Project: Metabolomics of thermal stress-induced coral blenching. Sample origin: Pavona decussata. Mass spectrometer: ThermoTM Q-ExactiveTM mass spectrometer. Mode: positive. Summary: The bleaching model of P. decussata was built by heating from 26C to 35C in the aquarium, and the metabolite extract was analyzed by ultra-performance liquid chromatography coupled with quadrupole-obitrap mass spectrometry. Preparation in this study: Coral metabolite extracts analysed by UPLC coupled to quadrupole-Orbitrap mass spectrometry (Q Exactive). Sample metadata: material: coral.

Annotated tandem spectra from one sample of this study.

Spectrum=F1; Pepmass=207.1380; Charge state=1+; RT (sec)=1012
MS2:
71.086 26 = C5H11+ | 81.034 31 = C5H5O+ | 91.054 20 = C7H7+ | 95.049 42 = C6H7O+ | 95.086 18 = C7H11+ | 105.070 21 = C8H9+ | 133.065 20 = C9H9O+ | 161.132 16 = C12H17+
189.127 21 = C13H17O+ | 207.138 100 = C13H19O2+ precursor
Interpretation: Composition C13H19O2+; not identified further. Estimated probability 1.00.

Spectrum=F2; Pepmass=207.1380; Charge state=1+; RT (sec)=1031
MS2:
69.070 22 = C5H9+ | 71.086 13 = C5H11+ | 81.070 22 = C6H9+ | 83.049 16 = C5H7O+ | 95.050 46 = C6H7O+ | 99.081 11 = C6H11O+ | 109.065 54 = C7H9O+ | 125.096 100 = C8H13O+
137.060 48 = C8H9O2+ | 207.138 43 = C13H19O2+ precursor
Interpretation: Composition C13H19O2+; not identified further. Estimated probability 0.99.

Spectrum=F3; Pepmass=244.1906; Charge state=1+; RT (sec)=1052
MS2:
81.070 5 = C6H9+ | 83.086 3 | 95.086 6 = C7H11+ | 97.101 3 | 121.102 4 = C9H13+ | 163.148 12 = C12H19+ | 180.174 14 = C12H22N+ | 181.159 5 = C12H21O+
226.180 100 = C13H24NO2+ | 227.184 12
Interpretation: Likely formula C13H25NO3 ([M+H]+, ion C13H26NO3+). Likely class: Fatty Acyls. Estimated probability 0.95.
Possible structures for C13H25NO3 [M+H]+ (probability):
- 13-amino-13-oxotridecanoic acid, NC(=O)CCCCCCCCCCCC(=O)O (in silico), p=21%
- not listed, p=79%

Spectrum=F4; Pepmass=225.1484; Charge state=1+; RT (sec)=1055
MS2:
91.055 100 = C7H7+ | 95.086 9 = C7H11+ | 113.096 5 = C7H13O+ | 148.076 13 | 181.101 12
Interpretation: Likely formula C13H20O3 ([M+H]+, ion C13H21O3+). Estimated probability 0.95.

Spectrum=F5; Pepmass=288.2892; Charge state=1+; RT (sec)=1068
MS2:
57.071 2 = C4H9+ | 71.086 3 = C5H11+ | 88.076 2 | 106.087 12 | 165.149 1 | 229.180 2 | 229.948 1 | 235.171 1
253.178 2 | 288.290 100 = C17H38NO2+ precursor
Interpretation: Composition C17H38NO2+; not identified further. Estimated probability 0.99.

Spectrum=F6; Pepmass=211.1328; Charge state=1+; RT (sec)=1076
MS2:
107.086 8 = C8H11+ | 135.117 7 = C10H15+ | 137.060 100 = C8H9O2+ | 137.096 9 = C9H13O+ | 151.112 7 = C10H15O+ | 152.120 12 | 165.127 14 = C11H17O+ | 167.143 7 = C11H19O+
179.107 10 = C11H15O2+ | 211.132 22 = C12H19O3+ precursor
Interpretation: Composition C12H19O3+; not identified further. Estimated probability 1.00.

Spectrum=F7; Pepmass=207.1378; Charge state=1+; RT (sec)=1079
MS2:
67.055 10 = C5H7+ | 71.086 100 = C5H11+ | 81.034 12 = C5H5O+ | 81.070 10 = C6H9+ | 91.055 8 = C7H7+ | 95.086 8 = C7H11+ | 99.081 54 = C6H11O+ | 109.065 8 = C7H9O+
179.143 8 = C12H19O+ | 207.138 24 = C13H19O2+ precursor
Interpretation: Composition C13H19O2+; not identified further. Estimated probability 0.99.

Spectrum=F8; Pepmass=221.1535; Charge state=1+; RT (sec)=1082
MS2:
57.070 49 = C4H9+ | 71.086 74 = C5H11+ | 99.081 100 = C6H11O+ | 111.081 33 = C7H11O+ | 121.065 18 = C8H9O+ | 137.096 37 = C9H13O+ | 165.091 20 = C10H13O2+ | 175.148 25 = C13H19+
193.159 51 = C13H21O+ | 221.153 77 = C14H21O2+ precursor
Interpretation: Composition C14H21O2+; not identified further. Estimated probability 0.98.

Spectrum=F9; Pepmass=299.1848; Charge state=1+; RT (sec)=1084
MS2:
91.054 6 = C7H7+ | 107.086 12 = C8H11+ | 137.060 51 = C8H9O2+ | 203.143 10 = C14H19O+ | 213.129 8 = C15H17O+ | 221.154 14 = C14H21O2+ | 231.139 6 = C15H19O2+ | 249.149 61 = C15H21O3+
267.159 100 = C15H23O4+ | 268.163 10
Interpretation: Likely formula C16H26O5 ([M+H]+, ion C16H27O5+). Estimated probability 0.94.
Possible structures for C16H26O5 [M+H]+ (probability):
- 9-(2-methoxy-3,4-dimethyl-5-oxofuran-2-yl)nonanoic acid, COC1(CCCCCCCCC(=O)O)OC(=O)C(C)=C1C (in silico), p=13%
- not listed, p=87%

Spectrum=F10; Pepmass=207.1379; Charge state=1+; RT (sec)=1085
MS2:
71.086 100 = C5H11+ | 81.070 5 = C6H9+ | 91.055 7 = C7H7+ | 95.086 4 = C7H11+ | 99.081 65 = C6H11O+ | 109.065 8 = C7H9O+ | 133.065 4 | 139.112 5 = C9H15O+
179.143 9 = C12H19O+ | 207.138 12 = C13H19O2+ precursor
Interpretation: Composition C13H19O2+; not identified further. Estimated probability 0.99.

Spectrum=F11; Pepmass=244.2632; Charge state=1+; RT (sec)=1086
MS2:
57.070 8 = C4H9+ | 62.061 17 = C2H8NO+ | 71.086 7 = C5H11+ | 83.086 6 = C6H11+ | 85.101 3 = C6H13+ | 138.143 2 | 226.181 2 | 244.263 100 = C15H34NO+ precursor
Interpretation: Composition C15H34NO+; not identified further. Estimated probability 1.00.

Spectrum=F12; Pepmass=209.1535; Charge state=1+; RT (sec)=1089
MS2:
67.055 8 = C5H7+ | 71.086 18 = C5H11+ | 83.049 17 = C5H7O+ | 93.070 5 = C7H9+ | 95.049 100 = C6H7O+ | 99.081 24 = C6H11O+ | 127.112 26 = C8H15O+ | 173.132 4 = C13H17+
191.143 10 = C13H19O+ | 209.154 14 = C13H21O2+ precursor
Interpretation: Composition C13H21O2+; not identified further. Estimated probability 0.99.

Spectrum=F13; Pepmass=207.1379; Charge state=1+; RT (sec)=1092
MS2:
66.986 13 | 71.086 100 = C5H11+ | 81.034 15 = C5H5O+ | 81.070 12 = C6H9+ | 91.054 14 = C7H7+ | 95.049 11 = C6H7O+ | 95.086 10 = C7H11+ | 99.081 56 = C6H11O+
119.085 10 = C9H11+ | 207.137 29 = C13H19O2+ precursor
Interpretation: Composition C13H19O2+; not identified further. Estimated probability 0.99.

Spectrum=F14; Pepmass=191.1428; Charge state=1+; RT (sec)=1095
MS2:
71.086 35 = C5H11+ | 79.055 40 = C6H7+ | 91.055 51 = C7H7+ | 93.070 44 = C7H9+ | 99.081 34 = C6H11O+ | 107.049 41 = C7H7O+ | 117.070 59 = C9H9+ | 121.065 33 = C8H9O+
131.085 38 = C10H11+ | 191.143 100 = C13H19O+ precursor
Interpretation: Composition C13H19O+; not identified further. Estimated probability 1.00.

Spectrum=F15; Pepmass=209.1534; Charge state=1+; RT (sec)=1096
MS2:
67.055 6 = C5H7+ | 71.086 14 = C5H11+ | 83.050 18 = C5H7O+ | 95.049 100 = C6H7O+ | 99.081 23 = C6H11O+ | 109.102 4 | 127.112 27 = C8H15O+ | 173.132 4 = C13H17+
191.143 8 = C13H19O+ | 209.154 12 = C13H21O2+ precursor
Interpretation: Composition C13H21O2+; not identified further. Estimated probability 0.99.

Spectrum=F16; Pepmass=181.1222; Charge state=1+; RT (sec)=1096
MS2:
57.071 12 = C4H9+ | 95.086 13 = C7H11+ | 107.086 20 = C8H11+ | 111.044 100 = C6H7O2+ | 125.060 23 = C7H9O2+ | 135.080 16 = C9H11O+ | 135.117 26 = C10H15+ | 145.101 18 = C11H13+
163.112 20 = C11H15O+ | 181.122 39 = C11H17O2+ precursor
Interpretation: Composition C11H17O2+; not identified further. Estimated probability 1.00.

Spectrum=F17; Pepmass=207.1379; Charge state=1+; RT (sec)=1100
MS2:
66.041 34 | 71.086 100 = C5H11+ | 81.034 13 = C5H5O+ | 81.070 14 = C6H9+ | 91.054 19 = C7H7+ | 93.070 11 = C7H9+ | 99.081 64 = C6H11O+ | 119.085 17 = C9H11+
137.060 12 = C8H9O2+ | 207.138 21 = C13H19O2+ precursor
Interpretation: Composition C13H19O2+; not identified further. Estimated probability 0.99.

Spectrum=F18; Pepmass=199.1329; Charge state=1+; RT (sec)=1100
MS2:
69.070 100 = C5H9+ | 84.960 21 | 95.086 15 = C7H11+ | 111.044 80 = C6H7O2+ | 111.117 72 = C8H15+ | 125.060 17 = C7H9O2+ | 135.117 28 = C10H15+ | 145.101 14 = C11H13+
163.112 38 = C11H15O+ | 181.122 69 = C11H17O2+
Interpretation: Composition C11H19O3+; not identified further. Estimated probability 1.00.

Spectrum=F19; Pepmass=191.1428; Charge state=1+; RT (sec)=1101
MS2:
67.055 32 = C5H7+ | 79.055 44 = C6H7+ | 81.034 22 = C5H5O+ | 91.055 23 = C7H7+ | 93.070 62 = C7H9+ | 107.049 65 = C7H7O+ | 117.070 33 = C9H9+ | 121.065 53 = C8H9O+
131.086 21 = C10H11+ | 191.143 100 = C13H19O+ precursor
Interpretation: Composition C13H19O+; not identified further. Estimated probability 1.00.

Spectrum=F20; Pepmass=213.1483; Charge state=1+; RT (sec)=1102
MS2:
95.086 12 = C7H11+ | 107.086 11 = C8H11+ | 111.044 96 = C6H7O2+ | 125.060 20 = C7H9O2+ | 135.117 30 = C10H15+ | 145.101 17 = C11H13+ | 163.112 38 = C11H15O+ | 181.122 100 = C11H17O2+
182.125 10 | 195.138 8 = C12H19O2+
Interpretation: Composition C12H21O3+; not identified further. Estimated probability 1.00.

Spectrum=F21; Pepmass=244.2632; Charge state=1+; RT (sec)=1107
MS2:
57.070 5 = C4H9+ | 62.061 12 = C2H8NO+ | 71.086 6 = C5H11+ | 85.101 2 = C6H13+ | 90.059 1 | 178.928 2 | 226.180 2 | 244.264 100 = C15H34NO+ precursor
Interpretation: Likely formula C15H33NO ([M+H]+, ion C15H34NO+). Estimated probability 0.97.
Possible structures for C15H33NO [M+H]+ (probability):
- 2-(tridecan-2-ylamino)ethanol, CCCCCCCCCCCC(C)NCCO, p=15%
- not listed, p=85%

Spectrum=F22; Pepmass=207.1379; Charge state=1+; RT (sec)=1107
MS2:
71.086 100 = C5H11+ | 81.034 11 = C5H5O+ | 81.070 15 = C6H9+ | 84.960 13 | 91.054 10 = C7H7+ | 99.081 81 = C6H11O+ | 109.065 17 = C7H9O+ | 139.112 9 = C9H15O+
161.134 8 = C12H17+ | 207.138 20 = C13H19O2+ precursor
Interpretation: Composition C13H19O2+; not identified further. Estimated probability 0.99.

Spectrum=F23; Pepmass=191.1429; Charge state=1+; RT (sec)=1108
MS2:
71.086 55 = C5H11+ | 79.055 33 = C6H7+ | 91.055 30 = C7H7+ | 93.070 59 = C7H9+ | 99.081 54 = C6H11O+ | 107.049 30 = C7H7O+ | 117.070 44 = C9H9+ | 121.065 38 = C8H9O+
131.086 31 = C10H11+ | 191.143 100 = C13H19O+ precursor
Interpretation: Composition C13H19O+; not identified further. Estimated probability 1.00.

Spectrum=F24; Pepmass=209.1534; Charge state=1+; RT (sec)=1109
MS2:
71.086 22 = C5H11+ | 79.055 6 = C6H7+ | 81.070 10 = C6H9+ | 83.050 18 = C5H7O+ | 95.049 100 = C6H7O+ | 99.081 27 = C6H11O+ | 109.065 8 = C7H9O+ | 127.112 27 = C8H15O+
191.143 10 = C13H19O+ | 209.153 14 = C13H21O2+ precursor
Interpretation: Composition C13H21O2+; not identified further. Estimated probability 0.99.

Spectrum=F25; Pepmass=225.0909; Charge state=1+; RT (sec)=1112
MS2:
71.086 12 | 81.070 10 | 99.081 15 | 105.034 16 = C7H5O+ | 109.065 18 = C7H9O+ | 165.055 7 | 165.070 23 = C13H9+ | 197.096 100 = C14H13O+
198.100 6 | 225.091 53 = C15H13O2+ precursor
Interpretation: Composition C15H13O2+; not identified further. Estimated probability 1.00.

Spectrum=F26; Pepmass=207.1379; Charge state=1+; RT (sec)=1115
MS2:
71.086 100 = C5H11+ | 81.070 6 = C6H9+ | 91.055 8 = C7H7+ | 99.081 96 = C6H11O+ | 100.084 4 | 109.065 7 = C7H9O+ | 119.086 4 | 161.132 4 = C12H17+
179.143 7 = C12H19O+ | 207.138 21 = C13H19O2+ precursor
Interpretation: Composition C13H19O2+; not identified further. Estimated probability 0.99.

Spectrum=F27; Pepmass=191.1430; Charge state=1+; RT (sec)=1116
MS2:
67.055 36 = C5H7+ | 79.055 34 = C6H7+ | 84.960 31 | 93.070 64 = C7H9+ | 107.049 49 = C7H7O+ | 117.070 32 = C9H9+ | 121.065 40 = C8H9O+ | 135.081 53 = C9H11O+
163.027 63 | 191.143 100 = C13H19O+ precursor
Interpretation: Composition C13H19O+; not identified further. Estimated probability 0.98.
Possible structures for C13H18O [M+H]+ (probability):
- Megastigmatrienone, C=CC=CC1C(C)=CC(=O)CC1(C)C, p=10%
- 2-(1-methylcyclohexa-2,4-dien-1-yl)cyclohexan-1-one, CC1(C2CCCCC2=O)C=CC=CC1, p=5%
- not listed, p=85%

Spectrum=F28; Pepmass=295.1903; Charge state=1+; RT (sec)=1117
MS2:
57.070 21 = C4H9+ | 85.029 78 = C4H5O2+ | 101.023 29 = C4H5O3+ | 139.111 20 = C9H15O+ | 149.060 32 = C9H9O2+ | 175.111 15 = C12H15O+ | 193.122 23 = C12H17O2+ | 221.117 100 = C13H17O3+
239.128 27 = C13H19O4+ | 295.190 34 = C17H27O4+ precursor
Interpretation: Composition C17H27O4+; not identified further. Estimated probability 1.00.

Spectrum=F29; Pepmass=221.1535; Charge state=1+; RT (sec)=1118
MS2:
57.070 49 = C4H9+ | 71.086 46 = C5H11+ | 99.081 40 = C6H11O+ | 111.080 37 = C7H11O+ | 137.096 31 = C9H13O+ | 161.096 100 = C11H13O+ | 165.091 36 = C10H13O2+ | 175.148 30 = C13H19+
193.159 57 = C13H21O+ | 221.153 79 = C14H21O2+ precursor
Interpretation: Composition C14H21O2+; not identified further. Estimated probability 1.00.

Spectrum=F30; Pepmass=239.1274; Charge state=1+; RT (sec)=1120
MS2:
57.070 29 = C4H9+ | 123.044 18 = C7H7O2+ | 137.060 21 = C8H9O2+ | 165.054 100 = C9H9O3+ | 166.058 8 | 182.081 4 | 183.065 14 = C9H11O4+ | 221.117 4 = C13H17O3+
Interpretation: Composition C13H19O4+; not identified further. Estimated probability 1.00.

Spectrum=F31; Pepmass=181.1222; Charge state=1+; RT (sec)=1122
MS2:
84.960 4 | 95.086 5 = C7H11+ | 105.963 7 | 107.086 5 = C8H11+ | 121.065 9 = C8H9O+ | 125.060 16 = C7H9O2+ | 135.117 8 = C10H15+ | 145.101 5 = C11H13+
163.111 5 = C11H15O+ | 181.122 100 = C11H17O2+ precursor
Interpretation: Composition C11H17O2+; not identified further. Estimated probability 1.00.

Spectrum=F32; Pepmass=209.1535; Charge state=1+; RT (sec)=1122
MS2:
67.055 7 = C5H7+ | 71.086 18 = C5H11+ | 83.049 17 = C5H7O+ | 93.070 9 = C7H9+ | 95.049 100 = C6H7O+ | 99.081 21 = C6H11O+ | 127.112 27 = C8H15O+ | 173.132 6 = C13H17+
191.143 9 = C13H19O+ | 209.154 19 = C13H21O2+ precursor
Interpretation: Composition C13H21O2+; not identified further. Estimated probability 0.99.

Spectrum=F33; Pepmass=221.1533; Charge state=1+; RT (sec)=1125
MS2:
57.071 10 = C4H9+ | 71.086 13 = C5H11+ | 99.081 15 = C6H11O+ | 111.081 9 = C7H11O+ | 137.096 7 = C9H13O+ | 161.096 100 = C11H13O+ | 162.099 12 | 165.091 9 = C10H13O2+
193.159 12 = C13H21O+ | 221.153 18 = C14H21O2+ precursor
Interpretation: Composition C14H21O2+; not identified further. Estimated probability 1.00.

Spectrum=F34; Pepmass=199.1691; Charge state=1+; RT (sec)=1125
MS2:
55.055 13 = C4H7+ | 57.070 11 = C4H9+ | 69.070 100 = C5H9+ | 83.086 16 = C6H11+ | 84.960 18 | 97.102 8 = C7H13+ | 106.065 12 | 111.117 71 = C8H15+
149.132 8 = C11H17+ | 199.167 7
Interpretation: Composition C12H23O2+; not identified further. Estimated probability 1.00.
Possible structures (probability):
- CC(C)C(=O)OCC(C)(C)C(O)C(C)C as [M+H-H2O]+, p=16%
- (1-hydroxy-2,2,4-trimethylpentan-3-yl) 2-methylpropanoate, CC(C)C(=O)OC(C(C)C)C(C)(C)CO as [M+H-H2O]+, p=7%
- [(Z)-oct-5-enyl] 2-methylpropanoate, CCC=CCCCCOC(=O)C(C)C as [M+H]+, p=4%
- not listed, p=73%

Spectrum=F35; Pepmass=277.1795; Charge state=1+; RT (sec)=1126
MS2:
66.082 12 | 66.086 5 | 77.061 2 | 117.070 3 = C9H9+ | 221.117 3 = C13H17O3+ | 235.169 46 = C15H23O2+ | 236.172 3 | 277.180 100 = C17H25O3+ precursor
Interpretation: Composition C17H25O3+; not identified further. Estimated probability 0.93.
Possible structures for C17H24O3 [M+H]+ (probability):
- [3-(3,5,5-trimethylhexanoyl)phenyl] acetate, CC(=O)Oc1cccc(C(=O)CC(C)CC(C)(C)C)c1, p=17%
- COc1ccc(OC(C)=O)c2c1C(C)(C)CCC2(C)C, p=3%
- not listed, p=80%

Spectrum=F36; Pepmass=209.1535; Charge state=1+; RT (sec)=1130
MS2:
71.086 15 = C5H11+ | 83.050 18 = C5H7O+ | 93.070 10 = C7H9+ | 95.049 100 = C6H7O+ | 99.081 18 = C6H11O+ | 127.112 19 = C8H15O+ | 149.132 10 = C11H17+ | 191.143 11 = C13H19O+
194.974 11 | 209.153 13 = C13H21O2+ precursor
Interpretation: Composition C13H21O2+; not identified further. Estimated probability 0.99.

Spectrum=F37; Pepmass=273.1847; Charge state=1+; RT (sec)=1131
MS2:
93.070 31 = C7H9+ | 105.070 31 = C8H9+ | 119.086 32 = C9H11+ | 121.101 75 = C9H13+ | 133.064 100 = C9H9O+ | 149.096 34 = C10H13O+ | 157.101 29 = C12H13+ | 167.107 63 = C10H15O2+
227.180 32 = C17H23+ | 273.186 89 = C18H25O2+ precursor
Interpretation: Composition C18H25O2+; not identified further. Estimated probability 1.00.

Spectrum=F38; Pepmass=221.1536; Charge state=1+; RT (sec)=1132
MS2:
57.070 86 = C4H9+ | 71.086 59 = C5H11+ | 99.081 48 = C6H11O+ | 111.080 43 = C7H11O+ | 137.096 44 = C9H13O+ | 165.055 46 | 165.091 42 = C10H13O2+ | 166.086 53
193.159 66 = C13H21O+ | 221.153 100 = C14H21O2+ precursor
Interpretation: Composition C14H21O2+; not identified further. Estimated probability 0.98.
